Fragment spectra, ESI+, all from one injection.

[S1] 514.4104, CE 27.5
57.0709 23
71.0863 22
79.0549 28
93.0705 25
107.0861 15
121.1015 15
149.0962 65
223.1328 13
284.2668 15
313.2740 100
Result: Likely formula C29H52O6 ([M+NH4]+, ion C29H56NO6+).
Assigned peaks: 57.0709 = C4H9+; 71.0863 = C5H11+; 79.0549 = C6H7+; 93.0705 = C7H9+; 107.0861 = C8H11+; 121.1015 = C9H13+; 149.0962 = C10H13O+; 223.1328 = C13H19O3+; 313.2740 = C19H37O3+

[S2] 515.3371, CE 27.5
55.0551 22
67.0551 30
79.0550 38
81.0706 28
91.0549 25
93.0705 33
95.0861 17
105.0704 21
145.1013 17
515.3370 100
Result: The ion is C31H47O6+.
Assigned peaks: 55.0551 = C4H7+; 67.0551 = C5H7+; 79.0550 = C6H7+; 81.0706 = C6H9+; 91.0549 = C7H7+; 93.0705 = C7H9+; 95.0861 = C7H11+; 105.0704 = C8H9+; 145.1013 = C11H13+; 515.3370 = C31H47O6+ (precursor)

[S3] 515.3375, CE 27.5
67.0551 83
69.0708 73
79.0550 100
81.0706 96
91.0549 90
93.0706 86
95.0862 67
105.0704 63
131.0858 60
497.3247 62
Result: The ion is C31H47O6+.
Assigned peaks: 67.0551 = C5H7+; 69.0708 = C5H9+; 79.0550 = C6H7+; 81.0706 = C6H9+; 91.0549 = C7H7+; 93.0706 = C7H9+; 95.0862 = C7H11+; 105.0704 = C8H9+; 131.0858 = C10H11+

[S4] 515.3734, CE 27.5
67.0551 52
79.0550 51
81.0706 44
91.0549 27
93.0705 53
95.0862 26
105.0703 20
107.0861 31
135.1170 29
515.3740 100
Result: The ion is C32H51O5+.
Assigned peaks: 67.0551 = C5H7+; 79.0550 = C6H7+; 81.0706 = C6H9+; 91.0549 = C7H7+; 93.0705 = C7H9+; 95.0862 = C7H11+; 105.0703 = C8H9+; 107.0861 = C8H11+; 135.1170 = C10H15+; 515.3740 = C32H51O5+ (precursor)

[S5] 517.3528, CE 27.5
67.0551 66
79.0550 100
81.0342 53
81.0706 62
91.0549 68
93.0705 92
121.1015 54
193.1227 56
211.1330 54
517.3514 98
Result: The ion is C31H49O6+.
Assigned peaks: 67.0551 = C5H7+; 79.0550 = C6H7+; 81.0342 = C5H5O+; 81.0706 = C6H9+; 91.0549 = C7H7+; 93.0705 = C7H9+; 121.1015 = C9H13+; 193.1227 = C12H17O2+; 211.1330 = C12H19O3+; 517.3514 = C31H49O6+ (precursor)

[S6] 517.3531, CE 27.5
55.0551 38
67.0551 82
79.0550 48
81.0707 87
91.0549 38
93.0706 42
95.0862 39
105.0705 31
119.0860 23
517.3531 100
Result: The ion is C31H49O6+.
Assigned peaks: 55.0551 = C4H7+; 67.0551 = C5H7+; 79.0550 = C6H7+; 81.0707 = C6H9+; 91.0549 = C7H7+; 93.0706 = C7H9+; 95.0862 = C7H11+; 105.0705 = C8H9+; 119.0860 = C9H11+; 517.3531 = C31H49O6+ (precursor)

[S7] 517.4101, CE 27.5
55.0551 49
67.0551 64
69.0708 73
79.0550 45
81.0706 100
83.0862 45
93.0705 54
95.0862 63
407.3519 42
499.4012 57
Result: Likely formula C29H56O7 ([M+H]+, ion C29H57O7+).
Assigned peaks: 55.0551 = C4H7+; 67.0551 = C5H7+; 69.0708 = C5H9+; 79.0550 = C6H7+; 81.0706 = C6H9+; 83.0862 = C6H11+; 93.0705 = C7H9+; 95.0862 = C7H11+; 499.4012 = C29H55O6+ (loss of H2O)

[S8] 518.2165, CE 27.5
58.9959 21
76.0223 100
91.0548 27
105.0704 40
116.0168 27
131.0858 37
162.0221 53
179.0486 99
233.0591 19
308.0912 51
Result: Likely formula C22H35N3O9S ([M+H]+, ion C22H36N3O9S+). Likely class: Carboxylic acids and derivatives.
Assigned peaks: 58.9959 = C2H3S+; 76.0223 = C2H6NS+; 91.0548 = C7H7+; 105.0704 = C8H9+; 116.0168 = C4H6NOS+; 131.0858 = C10H11+; 162.0221 = C5H8NO3S+; 179.0486 = C5H11N2O3S+; 308.0912 = C10H18N3O6S+

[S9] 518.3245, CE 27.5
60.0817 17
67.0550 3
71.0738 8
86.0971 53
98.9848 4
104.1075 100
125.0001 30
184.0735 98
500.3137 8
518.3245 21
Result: Fragments are those of a lysophosphatidylcholine. Mass fits LPC 18:3, C26H48NO7P, as [M+H]+.
Assigned peaks: 60.0817 = C3H10N+; 86.0971 = C5H12N+; 98.9848 = H4O4P+; 104.1075 = C5H14NO+; 125.0001 = C2H6O4P+; 184.0735 = C5H15NO4P+; 500.3137 = C26H47NO6P+ (loss of H2O); 518.3245 = C26H49NO7P+ (precursor)

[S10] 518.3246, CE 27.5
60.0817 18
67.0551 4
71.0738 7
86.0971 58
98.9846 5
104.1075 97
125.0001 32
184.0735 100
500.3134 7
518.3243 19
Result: [M+H]+ of LPC 18:3, C26H48NO7P (rule-based lipid annotation). Double-bond position and branching are not determined.
Assigned peaks: 60.0817 = C3H10N+; 67.0551 = C5H7+; 86.0971 = C5H12N+; 98.9846 = H4O4P+; 104.1075 = C5H14NO+; 125.0001 = C2H6O4P+; 184.0735 = C5H15NO4P+; 518.3243 = C26H49NO7P+ (precursor)

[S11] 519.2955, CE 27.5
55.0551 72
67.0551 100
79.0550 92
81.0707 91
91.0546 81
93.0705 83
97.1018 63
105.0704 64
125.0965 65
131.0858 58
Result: The ion is C29H43O8+.
Assigned peaks: 55.0551 = C4H7+; 67.0551 = C5H7+; 79.0550 = C6H7+; 81.0707 = C6H9+; 91.0546 = C7H7+; 93.0705 = C7H9+; 97.1018 = C7H13+; 105.0704 = C8H9+; 125.0965 = C8H13O+; 131.0858 = C10H11+

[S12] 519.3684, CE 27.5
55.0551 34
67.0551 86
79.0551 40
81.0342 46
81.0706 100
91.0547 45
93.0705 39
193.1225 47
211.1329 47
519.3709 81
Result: The ion is C31H51O6+.
Assigned peaks: 55.0551 = C4H7+; 67.0551 = C5H7+; 79.0551 = C6H7+; 81.0342 = C5H5O+; 81.0706 = C6H9+; 91.0547 = C7H7+; 93.0705 = C7H9+; 193.1225 = C12H17O2+; 211.1329 = C12H19O3+; 519.3709 = C31H51O6+ (precursor)

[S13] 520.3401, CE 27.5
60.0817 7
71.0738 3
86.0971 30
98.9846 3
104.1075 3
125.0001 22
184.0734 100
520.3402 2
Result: LPC 18:2, C26H50NO7P, [M+H]+; lysophosphatidylcholine by its class-specific fragments. The chain is known only by its carbons and double bonds.
Assigned peaks: 60.0817 = C3H10N+; 86.0971 = C5H12N+; 125.0001 = C2H6O4P+; 184.0734 = C5H15NO4P+; 520.3402 = C26H51NO7P+ (precursor)

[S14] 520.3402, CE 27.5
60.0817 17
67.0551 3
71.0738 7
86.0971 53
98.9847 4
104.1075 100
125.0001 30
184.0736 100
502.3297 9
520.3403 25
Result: [M+H]+ of LPC 18:2, C26H50NO7P (rule-based lipid annotation).
Assigned peaks: 60.0817 = C3H10N+; 86.0971 = C5H12N+; 104.1075 = C5H14NO+; 125.0001 = C2H6O4P+; 184.0736 = C5H15NO4P+; 502.3297 = C26H49NO6P+ (loss of H2O); 520.3403 = C26H51NO7P+ (precursor)

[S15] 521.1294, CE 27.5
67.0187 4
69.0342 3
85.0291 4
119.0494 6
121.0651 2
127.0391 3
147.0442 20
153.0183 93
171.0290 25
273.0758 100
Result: The ion is C24H25O13+. Likely class: Flavonoids.
Assigned peaks: 119.0494 = C8H7O+; 147.0442 = C9H7O2+; 153.0183 = C7H5O4+; 171.0290 = C7H7O5+; 273.0758 = C15H13O5+

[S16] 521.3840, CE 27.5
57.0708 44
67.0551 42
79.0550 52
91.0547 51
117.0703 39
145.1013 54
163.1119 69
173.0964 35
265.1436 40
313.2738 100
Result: The ion is C31H53O6+.
Assigned peaks: 57.0708 = C4H9+; 67.0551 = C5H7+; 79.0550 = C6H7+; 91.0547 = C7H7+; 117.0703 = C9H9+; 145.1013 = C11H13+; 163.1119 = C11H15O+; 173.0964 = C12H13O+; 265.1436 = C15H21O4+; 313.2738 = C19H37O3+

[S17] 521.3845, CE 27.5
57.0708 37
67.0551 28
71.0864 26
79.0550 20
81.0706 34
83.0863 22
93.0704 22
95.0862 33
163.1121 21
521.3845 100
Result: The ion is C31H53O6+.
Assigned peaks: 57.0708 = C4H9+; 67.0551 = C5H7+; 71.0864 = C5H11+; 79.0550 = C6H7+; 81.0706 = C6H9+; 83.0863 = C6H11+; 93.0704 = C7H9+; 95.0862 = C7H11+; 163.1121 = C11H15O+; 521.3845 = C31H53O6+ (precursor)

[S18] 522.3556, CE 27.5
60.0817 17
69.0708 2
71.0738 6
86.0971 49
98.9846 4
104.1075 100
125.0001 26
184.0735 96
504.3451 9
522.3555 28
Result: Level 3: LPC 18:1 | C26H52NO7P | [M+H]+.
Assigned peaks: 60.0817 = C3H10N+; 86.0971 = C5H12N+; 98.9846 = H4O4P+; 104.1075 = C5H14NO+; 125.0001 = C2H6O4P+; 184.0735 = C5H15NO4P+; 504.3451 = C26H51NO6P+ (loss of H2O); 522.3555 = C26H53NO7P+ (precursor)

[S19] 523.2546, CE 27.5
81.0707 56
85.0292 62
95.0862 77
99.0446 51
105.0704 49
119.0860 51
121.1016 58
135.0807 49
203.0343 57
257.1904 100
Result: The ion is C27H39O10+.
Assigned peaks: 81.0707 = C6H9+; 85.0292 = C4H5O2+; 95.0862 = C7H11+; 99.0446 = C5H7O2+; 105.0704 = C8H9+; 119.0860 = C9H11+; 121.1016 = C9H13+; 135.0807 = C9H11O+; 203.0343 = C11H7O4+; 257.1904 = C18H25O+

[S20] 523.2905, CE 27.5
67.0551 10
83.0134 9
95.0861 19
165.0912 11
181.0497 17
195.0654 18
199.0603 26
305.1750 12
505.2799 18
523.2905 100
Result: Tentative composition C28H43O9+.
Assigned peaks: 67.0551 = C5H7+; 83.0134 = C4H3O2+; 95.0861 = C7H11+; 165.0912 = C10H13O2+; 181.0497 = C9H9O4+; 195.0654 = C10H11O4+; 199.0603 = C9H11O5+; 305.1750 = C18H25O4+; 505.2799 = C28H41O8+ (loss of H2O); 523.2905 = C28H43O9+ (precursor)

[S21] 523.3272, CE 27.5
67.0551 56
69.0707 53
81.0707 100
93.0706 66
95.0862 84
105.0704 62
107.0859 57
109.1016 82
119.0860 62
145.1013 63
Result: The ion is C29H47O8+. Likely class: Prenol lipids.
Assigned peaks: 67.0551 = C5H7+; 69.0707 = C5H9+; 81.0707 = C6H9+; 93.0706 = C7H9+; 95.0862 = C7H11+; 105.0704 = C8H9+; 107.0859 = C8H11+; 109.1016 = C8H13+; 119.0860 = C9H11+; 145.1013 = C11H13+

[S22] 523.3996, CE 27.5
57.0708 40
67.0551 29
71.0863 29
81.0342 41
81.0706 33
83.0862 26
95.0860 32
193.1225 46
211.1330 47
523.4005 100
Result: Tentative composition C31H55O6+.
Assigned peaks: 57.0708 = C4H9+; 67.0551 = C5H7+; 71.0863 = C5H11+; 81.0342 = C5H5O+; 81.0706 = C6H9+; 83.0862 = C6H11+; 95.0860 = C7H11+; 193.1225 = C12H17O2+; 211.1330 = C12H19O3+; 523.4005 = C31H55O6+ (precursor)

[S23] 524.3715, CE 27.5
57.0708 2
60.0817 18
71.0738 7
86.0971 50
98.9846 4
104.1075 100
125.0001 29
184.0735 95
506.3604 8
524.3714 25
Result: lysophosphatidylcholine; LPC 18:0; C26H54NO7P; [M+H]+.
Assigned peaks: 60.0817 = C3H10N+; 86.0971 = C5H12N+; 98.9846 = H4O4P+; 104.1075 = C5H14NO+; 125.0001 = C2H6O4P+; 184.0735 = C5H15NO4P+; 524.3714 = C26H55NO7P+ (precursor)

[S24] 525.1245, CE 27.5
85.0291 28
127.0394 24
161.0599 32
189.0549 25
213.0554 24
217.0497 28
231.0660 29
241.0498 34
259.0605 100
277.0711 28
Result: Likely formula C23H24O14 ([M+H]+, ion C23H25O14+).
Assigned peaks: 85.0291 = C4H5O2+; 127.0394 = C6H7O3+; 161.0599 = C10H9O2+; 189.0549 = C11H9O3+; 213.0554 = C13H9O3+; 217.0497 = C12H9O4+; 231.0660 = C13H11O4+; 241.0498 = C14H9O4+; 259.0605 = C14H11O5+; 277.0711 = C14H13O6+

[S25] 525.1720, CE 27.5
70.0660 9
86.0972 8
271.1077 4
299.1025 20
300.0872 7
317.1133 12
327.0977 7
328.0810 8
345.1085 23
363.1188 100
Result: No confident match or formula.

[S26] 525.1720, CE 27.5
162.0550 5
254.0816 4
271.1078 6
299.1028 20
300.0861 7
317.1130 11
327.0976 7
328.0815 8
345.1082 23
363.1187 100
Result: Not annotated.

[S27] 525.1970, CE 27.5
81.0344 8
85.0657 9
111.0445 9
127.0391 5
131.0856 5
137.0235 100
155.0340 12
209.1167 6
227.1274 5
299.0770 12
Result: The ion is C25H33O12+. Likely class: Fatty Acyls.
Assigned peaks: 81.0344 = C5H5O+; 85.0657 = C5H9O+; 111.0445 = C6H7O2+; 127.0391 = C6H7O3+; 131.0856 = C10H11+; 137.0235 = C7H5O3+; 155.0340 = C7H7O4+; 299.0770 = C13H15O8+

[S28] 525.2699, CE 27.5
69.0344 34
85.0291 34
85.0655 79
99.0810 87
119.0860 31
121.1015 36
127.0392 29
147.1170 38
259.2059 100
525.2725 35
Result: The ion is C27H41O10+.
Assigned peaks: 69.0344 = C4H5O+; 85.0291 = C4H5O2+; 85.0655 = C5H9O+; 99.0810 = C6H11O+; 119.0860 = C9H11+; 121.1015 = C9H13+; 127.0392 = C6H7O3+; 147.1170 = C11H15+; 259.2059 = C18H27O+; 525.2725 = C27H41O10+ (precursor)

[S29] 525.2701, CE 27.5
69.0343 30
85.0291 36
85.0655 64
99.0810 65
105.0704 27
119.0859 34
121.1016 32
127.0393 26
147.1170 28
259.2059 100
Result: The ion is C27H41O10+.
Assigned peaks: 69.0343 = C4H5O+; 85.0291 = C4H5O2+; 85.0655 = C5H9O+; 99.0810 = C6H11O+; 105.0704 = C8H9+; 119.0859 = C9H11+; 121.1016 = C9H13+; 127.0393 = C6H7O3+; 147.1170 = C11H15+; 259.2059 = C18H27O+

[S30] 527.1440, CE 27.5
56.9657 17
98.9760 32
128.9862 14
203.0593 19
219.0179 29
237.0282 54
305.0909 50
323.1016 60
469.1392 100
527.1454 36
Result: No annotation.

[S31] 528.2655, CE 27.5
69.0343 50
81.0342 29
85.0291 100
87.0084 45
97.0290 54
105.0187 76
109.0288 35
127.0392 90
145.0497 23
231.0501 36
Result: Likely formula C22H38O13 ([M+NH4]+, ion C22H42NO13+).
Assigned peaks: 69.0343 = C4H5O+; 81.0342 = C5H5O+; 85.0291 = C4H5O2+; 87.0084 = C3H3O3+; 97.0290 = C5H5O2+; 105.0187 = C3H5O4+; 109.0288 = C6H5O2+; 127.0392 = C6H7O3+; 145.0497 = C6H9O4+; 231.0501 = C9H11O7+

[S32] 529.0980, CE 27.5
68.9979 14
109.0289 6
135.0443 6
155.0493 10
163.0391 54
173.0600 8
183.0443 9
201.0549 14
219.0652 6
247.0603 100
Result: Unassigned.

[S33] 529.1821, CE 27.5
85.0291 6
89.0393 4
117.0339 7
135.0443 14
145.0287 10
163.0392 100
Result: Not annotated.

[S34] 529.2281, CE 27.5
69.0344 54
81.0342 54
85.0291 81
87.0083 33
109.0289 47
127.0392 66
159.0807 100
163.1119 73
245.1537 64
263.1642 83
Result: The ion is C25H37O12+.
Assigned peaks: 69.0344 = C4H5O+; 81.0342 = C5H5O+; 85.0291 = C4H5O2+; 87.0083 = C3H3O3+; 109.0289 = C6H5O2+; 127.0392 = C6H7O3+; 159.0807 = C11H11O+; 163.1119 = C11H15O+; 245.1537 = C16H21O2+; 263.1642 = C16H23O3+

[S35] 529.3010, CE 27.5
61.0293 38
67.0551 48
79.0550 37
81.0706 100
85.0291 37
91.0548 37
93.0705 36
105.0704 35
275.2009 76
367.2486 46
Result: The ion is C27H45O10+.
Assigned peaks: 61.0293 = C2H5O2+; 67.0551 = C5H7+; 79.0550 = C6H7+; 81.0706 = C6H9+; 85.0291 = C4H5O2+; 91.0548 = C7H7+; 93.0705 = C7H9+; 105.0704 = C8H9+; 275.2009 = C18H27O2+; 367.2486 = C21H35O5+ (loss of C6H10O5)
Chance of each structure for C27H44O10 [M+H]+: CCC=CCC1C(=O)C=CC1CCCCCCCC(=O)OCC(O)COC1OC(CO)C(O)C(O)C1O 0.11; not listed 0.89

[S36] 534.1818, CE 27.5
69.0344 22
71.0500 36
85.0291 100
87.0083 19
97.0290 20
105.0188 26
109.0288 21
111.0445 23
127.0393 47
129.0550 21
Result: Likely formula C22H28O14 ([M+NH4]+, ion C22H32NO14+).
Assigned peaks: 69.0344 = C4H5O+; 71.0500 = C4H7O+; 85.0291 = C4H5O2+; 87.0083 = C3H3O3+; 97.0290 = C5H5O2+; 105.0188 = C3H5O4+; 109.0288 = C6H5O2+; 111.0445 = C6H7O2+; 127.0393 = C6H7O3+; 129.0550 = C6H9O3+

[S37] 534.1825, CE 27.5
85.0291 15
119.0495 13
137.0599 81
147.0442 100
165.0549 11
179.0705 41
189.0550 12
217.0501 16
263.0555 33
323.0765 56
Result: Likely formula C22H28O14 ([M+NH4]+, ion C22H32NO14+).
Assigned peaks: 85.0291 = C4H5O2+; 119.0495 = C8H7O+; 137.0599 = C8H9O2+; 147.0442 = C9H7O2+; 165.0549 = C9H9O3+; 179.0705 = C10H11O3+; 189.0550 = C11H9O3+; 217.0501 = C12H9O4+; 263.0555 = C13H11O6+; 323.0765 = C15H15O8+

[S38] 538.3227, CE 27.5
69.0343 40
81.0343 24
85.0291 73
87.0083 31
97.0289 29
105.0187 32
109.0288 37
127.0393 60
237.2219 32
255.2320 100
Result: Likely formula C25H44O11 ([M+NH4]+, ion C25H48NO11+).
Assigned peaks: 69.0343 = C4H5O+; 81.0343 = C5H5O+; 85.0291 = C4H5O2+; 87.0083 = C3H3O3+; 97.0289 = C5H5O2+; 105.0187 = C3H5O4+; 109.0288 = C6H5O2+; 127.0393 = C6H7O3+; 237.2219 = C16H29O+; 255.2320 = C16H31O2+

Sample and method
Species named by the depositors: Nephrolepis auriculata
Acquired on: Q Exactive
Title: Reference metabolome of Nephrolepis auriculata, several tissues, redundant spectra removed
